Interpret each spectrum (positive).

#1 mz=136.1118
94.065 | 3.8 C6H8N+ loss of C3H6 / 107.086 | 2.9 C8H11+ loss of CH3N / 109.076 | 2.6 / 121.089 | 3.6 C8H11N+• / 136.112 | 100.0 precursor
Result: Ion formula C9H14N+; adduct and structure open. (p = 1.00). It comes off at 8.4 min.

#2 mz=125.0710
70.959 | 2.1 / 83.060 | 31.9 C4H7N2+ loss of C2H2O / 84.045 | 38.3 C4H6NO+ loss of C2H3N / 84.056 | 11.5 / 84.081 | 2.2 / 84.946 | 3.4 / 84.960 | 5.0 / 97.076 | 2.6 C5H9N2+ loss of CO / 102.956 | 5.0 / 107.060 | 21.3 C6H7N2+ loss of H2O / 125.071 | 100.0 precursor
Result: Ion formula C6H9N2O+; adduct and structure open. (p = 1.00). It comes off at 8.4 min.

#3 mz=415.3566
81.070 | 12.4 C6H9+ / 95.086 | 29.7 C7H11+ / 97.065 | 12.2 C6H9O+ / 109.101 | 30.4 C8H13+ / 111.080 | 32.2 C7H11O+ / 119.086 | 38.3 C9H11+ / 121.101 | 14.7 C9H13+ / 123.117 | 16.6 C9H15+ / 133.101 | 18.4 C10H13+ / 135.117 | 14.6 C10H15+ / 137.096 | 22.2 C9H13O+ / 147.117 | 23.3 C11H15+ / 171.117 | 26.6 C13H15+ / 289.253 | 16.1 C20H33O+ / 379.336 | 40.4 C28H43+ loss of 2 H2O / 397.347 | 100.0 C28H45O+ loss of H2O / 398.349 | 13.9 / 415.357 | 20.7 precursor
Result: Ion formula C28H47O2+; adduct and structure open. Class: Steroids and steroid derivatives. (p = 1.00). It comes off at 8.8 min.

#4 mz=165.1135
59.061 | 8.2 C2H7N2+ / 65.998 | 4.4 / 66.034 | 4.5 C4H4N+ loss of C4H9N3 / 81.871 | 4.6 / 83.061 | 48.1 C4H7N2+ loss of C4H6N2 / 86.919 | 5.7 / 107.060 | 60.7 C6H7N2+ loss of C2H6N2 / 115.964 | 41.0 / 117.999 | 5.1 / 124.087 | 96.9 C6H10N3+ loss of C2H3N / 125.072 | 5.3 / 125.082 | 7.5 C5H9N4+ loss of C3H4 / 133.975 | 7.9 / 137.097 | 10.7 / 142.967 | 42.4 / 148.087 | 100.0 C8H10N3+ loss of NH3 / 165.114 | 63.8 precursor
Result: Ion formula C8H13N4+; adduct and structure open. (p = 1.00). It comes off at 8.9 min.

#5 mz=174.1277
59.050 | 2.7 / 64.084 | 2.3 / 86.924 | 2.7 / 118.065 | 5.9 C8H8N+ loss of C4H8 / 118.967 | 4.1 / 128.144 | 4.6 / 132.081 | 23.4 C9H10N+ loss of C3H6 / 174.128 | 100.0 precursor
Result: Likely formula C12H15N ([M+H]+, ion C12H16N+). (p = 0.92). It comes off at 9.0 min.

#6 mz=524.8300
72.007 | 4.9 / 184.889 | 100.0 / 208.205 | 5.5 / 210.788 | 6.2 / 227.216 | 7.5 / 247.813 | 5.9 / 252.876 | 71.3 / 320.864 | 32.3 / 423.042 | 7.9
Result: No annotation. It comes off at 9.1 min.

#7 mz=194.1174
58.066 | 20.6 C3H8N+ / 87.113 | 2.1 / 135.044 | 57.4 C8H7O2+ loss of C3H9N / 148.976 | 3.6 / 150.118 | 2.6 / 160.985 | 3.0 / 194.118 | 100.0 precursor
Result: Likely formula C11H15NO2 ([M+H]+, ion C11H16NO2+). (p = 0.94). It comes off at 9.4 min.
Possible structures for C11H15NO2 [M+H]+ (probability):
  1,3-Benzodioxolylbutanamine, CCC(N)Cc1ccc2c(c1)OCO2: 0.17
  3-[[ethyl(methyl)amino]methyl]benzoic acid, CCN(C)Cc1cccc(C(=O)O)c1: 0.06
  something else: 0.77

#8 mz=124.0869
82.945 | 0.6 / 83.061 | 4.4 C4H7N2+ loss of C2H3N / 84.044 | 4.1 / 84.056 | 0.8 C3H6N3+ loss of C3H4 / 107.060 | 2.7 C6H7N2+ loss of NH3 / 124.087 | 100.0 precursor
Result: Ion formula C6H10N3+; adduct and structure open. Class: Diazines. (p = 1.00). It comes off at 9.4 min.

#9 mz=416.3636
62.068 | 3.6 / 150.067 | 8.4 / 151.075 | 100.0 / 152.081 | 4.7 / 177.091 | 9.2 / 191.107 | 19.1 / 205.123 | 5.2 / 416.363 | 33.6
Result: Not annotated. It comes off at 9.9 min.

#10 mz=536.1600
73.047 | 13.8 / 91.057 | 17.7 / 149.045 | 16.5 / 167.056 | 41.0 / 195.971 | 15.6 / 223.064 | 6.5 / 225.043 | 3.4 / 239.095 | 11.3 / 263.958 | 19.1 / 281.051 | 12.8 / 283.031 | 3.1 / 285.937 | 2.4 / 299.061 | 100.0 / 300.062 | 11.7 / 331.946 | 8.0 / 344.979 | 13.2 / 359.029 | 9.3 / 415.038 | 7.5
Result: Unknown. It comes off at 10.0 min.

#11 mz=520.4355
54.985 | 2.3 / 57.070 | 16.5 C4H9+ / 71.086 | 4.7 C5H11+ / 92.113 | 3.1 / 96.888 | 3.2 / 107.049 | 4.3 C7H7O+ / 110.890 | 2.5 / 135.044 | 4.1 C8H7O2+ / 149.060 | 14.1 C9H9O2+ / 156.079 | 3.4 / 177.055 | 100.0 C10H9O3+ / 195.065 | 6.2 C10H11O4+ / 233.118 | 5.9 C14H17O3+ / 268.904 | 3.4
Result: Likely formula C32H54O4 ([M+NH4]+, ion C32H58NO4+). (p = 0.98). It comes off at 10.1 min.

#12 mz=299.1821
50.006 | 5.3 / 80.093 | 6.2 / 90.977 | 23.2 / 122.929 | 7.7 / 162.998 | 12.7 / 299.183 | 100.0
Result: Unknown. It comes off at 10.1 min.

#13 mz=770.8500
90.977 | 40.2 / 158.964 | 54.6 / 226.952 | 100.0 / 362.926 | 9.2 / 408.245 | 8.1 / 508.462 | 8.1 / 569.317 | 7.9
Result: Not annotated. It comes off at 10.5 min.

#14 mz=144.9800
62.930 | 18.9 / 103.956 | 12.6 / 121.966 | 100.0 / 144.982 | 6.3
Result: Unknown. It comes off at 10.7 min.

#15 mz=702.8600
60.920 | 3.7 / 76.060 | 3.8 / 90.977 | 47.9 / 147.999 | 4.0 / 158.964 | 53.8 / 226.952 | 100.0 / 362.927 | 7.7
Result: Unknown. It comes off at 10.9 min.

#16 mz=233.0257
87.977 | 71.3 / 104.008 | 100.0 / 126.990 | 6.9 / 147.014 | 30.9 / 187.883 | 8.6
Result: Unknown. It comes off at 10.9 min.

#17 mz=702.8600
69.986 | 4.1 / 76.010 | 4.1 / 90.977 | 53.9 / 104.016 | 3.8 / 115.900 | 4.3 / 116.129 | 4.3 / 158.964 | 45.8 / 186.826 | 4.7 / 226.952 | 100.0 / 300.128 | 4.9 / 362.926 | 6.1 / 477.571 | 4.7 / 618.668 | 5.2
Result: Not annotated. It comes off at 11.4 min.

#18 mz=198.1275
66.970 | 2.8 / 74.097 | 29.8 / 87.039 | 2.9 / 91.054 | 100.0 C7H7+ / 100.076 | 6.2 / 115.964 | 3.8 / 124.043 | 2.8 / 158.155 | 22.1 / 181.795 | 3.7
Result: Ion formula C14H16N+; adduct and structure open. Class: Benzene and substituted derivatives. (p = 1.00). It comes off at 11.5 min.

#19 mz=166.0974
83.061 | 4.8 C4H7N2+ loss of C4H5NO / 102.956 | 2.5 / 107.061 | 7.7 C6H7N2+ loss of C2H5NO / 116.972 | 2.7 / 124.087 | 100.0 C6H10N3+ loss of C2H2O / 125.071 | 14.9 C6H9N2O+ loss of C2H3N / 125.082 | 7.1 / 125.091 | 3.0 / 125.972 | 2.1 / 142.967 | 4.8 / 148.087 | 9.7 C8H10N3+ loss of H2O / 149.072 | 4.3 C8H9N2O+ loss of NH3 / 166.098 | 25.0 precursor
Result: Likely formula C8H11N3O ([M+H]+, ion C8H12N3O+). (p = 0.87). It comes off at 11.7 min.
Possible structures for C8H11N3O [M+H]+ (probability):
  N-(2,5-dimethylpyrimidin-4-yl)acetamide, CC(=O)Nc1nc(C)ncc1C (in silico): 0.09
  CC(=O)Nc1cnc(C)nc1C (in silico): 0.04
  CC(=O)Nc1nc(C)cnc1C (in silico): 0.04
  something else: 0.83

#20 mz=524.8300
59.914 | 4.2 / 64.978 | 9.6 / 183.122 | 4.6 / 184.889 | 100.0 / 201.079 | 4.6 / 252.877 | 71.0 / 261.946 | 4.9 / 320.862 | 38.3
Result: No annotation. It comes off at 11.7 min.

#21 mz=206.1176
58.066 | 50.6 C3H8N+ / 83.060 | 4.6 / 107.060 | 4.4 / 115.964 | 8.2 / 122.060 | 2.5 C7H8NO+ loss of C5H8O / 123.044 | 24.1 C7H7O2+ loss of C5H9N / 124.087 | 7.8 / 147.080 | 2.5 C10H11O+ loss of C2H5NO / 148.087 | 7.2 / 149.060 | 16.1 C9H9O2+ loss of C3H7N / 161.097 | 6.9 C11H13O+ loss of CH3NO / 164.107 | 5.9 C10H14NO+ loss of C2H2O / 165.091 | 9.7 C10H13O2+ loss of C2H3N / 165.113 | 12.4 / 166.097 | 3.6 / 189.091 | 23.8 C12H13O2+ loss of NH3 / 190.097 | 5.1 / 206.118 | 100.0 precursor
Result: Ion formula C12H16NO2+; adduct and structure open. (p = 0.99). It comes off at 11.8 min.

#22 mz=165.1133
59.061 | 3.8 / 66.034 | 5.2 C4H4N+ loss of C4H9N3 / 83.061 | 50.5 C4H7N2+ loss of C4H6N2 / 107.060 | 67.7 C6H7N2+ loss of C2H6N2 / 123.092 | 3.0 / 124.087 | 52.6 C6H10N3+ loss of C2H3N / 125.071 | 4.6 / 125.082 | 10.6 C5H9N4+ loss of C3H4 / 147.092 | 3.1 / 148.087 | 100.0 C8H10N3+ loss of NH3 / 149.092 | 2.7 / 165.114 | 89.1 precursor
Result: Ion formula C8H13N4+; adduct and structure open. (p = 1.00). It comes off at 11.8 min.

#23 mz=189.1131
66.034 | 1.3 C4H4N+ / 107.060 | 12.5 C6H7N2+ loss of C4H6N2 / 148.087 | 15.0 C8H10N3+ loss of C2H3N / 149.071 | 0.5 / 172.087 | 3.8 C10H10N3+ loss of NH3 / 189.114 | 100.0 precursor
Result: Ion formula C10H13N4+; adduct and structure open. (p = 0.99). It comes off at 11.8 min.

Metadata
Organism: Rattus norvegicus
MS platform: Q Exactive
Preparation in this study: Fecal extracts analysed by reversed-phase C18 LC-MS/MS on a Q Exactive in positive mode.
Sample metadata: setting: normal light-dark cycle; treatment: control diet; material: feces
Data set: ONR Primary - Rat - fecal
